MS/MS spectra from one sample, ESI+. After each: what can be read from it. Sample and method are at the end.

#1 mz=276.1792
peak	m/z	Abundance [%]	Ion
1	276.179	29	C13H26NO5+ precursor
2	258.169	47	C13H24NO4+
3	240.159	16	C13H22NO3+
4	223.133	4
5	215.127	29	C11H19O4+
6	125.096	4	C8H13O+
7	113.059	4	C6H9O2+
8	106.086	100	C4H12NO2+
9	97.101	5	C7H13+
10	88.076	57	C4H10NO+
Call: Likely formula C13H25NO5 ([M+H]+, ion C13H26NO5+). Estimated probability 1.00. RT 582 s.
Structure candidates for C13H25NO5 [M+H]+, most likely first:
- O=C(O)CCCCCCCC(=O)OCCNCCO (in silico) 0.19
- O=C(O)CCCCCCCC(=O)N(CCO)CCO (in silico) 0.05
- other 0.76

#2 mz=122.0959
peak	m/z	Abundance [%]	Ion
1	122.096	100	C8H12N+ precursor
2	103.955	3
3	95.060	1
4	94.065	15	C6H8N+
5	91.054	1	C7H7+
6	80.939	1
Call: Likely formula C8H11N ([M+H]+, ion C8H12N+). Estimated probability 0.99. RT 583 s.
Structure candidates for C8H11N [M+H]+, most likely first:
- N-ethylaniline, CCNc1ccccc1 0.41
- 2-Ethylaniline, CCc1ccccc1N 0.20
- 4-ethylaniline, CCc1ccc(N)cc1 0.10
- other 0.29

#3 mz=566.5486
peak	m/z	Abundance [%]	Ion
1	548.539	6	C36H70NO2+
2	282.278	11	C18H36NO+
3	264.268	100	C18H34N+
4	252.268	8	C17H34N+
5	236.237	12	C16H30N+
6	82.065	4	C5H8N+
Call: ceramide; Cer 18:1;O2/18:0; C36H71NO3; [M+H]+. RT 552 s.

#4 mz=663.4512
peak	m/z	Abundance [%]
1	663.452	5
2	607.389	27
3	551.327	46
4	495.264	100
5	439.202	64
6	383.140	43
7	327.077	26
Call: Unknown. RT 517 s.

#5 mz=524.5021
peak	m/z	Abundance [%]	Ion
1	506.492	6	C33H64NO2+
2	268.263	10	C17H34NO+
3	264.268	13	C18H34N+
4	250.252	100	C17H32N+
5	238.252	10	C16H32N+
6	82.065	5	C5H8N+
Call: Likely formula C33H65NO3 ([M+H]+, ion C33H66NO3+). Likely class: Sphingolipids. Estimated probability 0.97. RT 494 s.

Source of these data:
Organism or sample type: Homo sapiens
Instrument: Q Exactive
Material: tooth powder
Clinical group: no disease reported
Extract: methanol-water (1:1)
Method: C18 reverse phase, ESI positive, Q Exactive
Study: phase2 1000 teeth
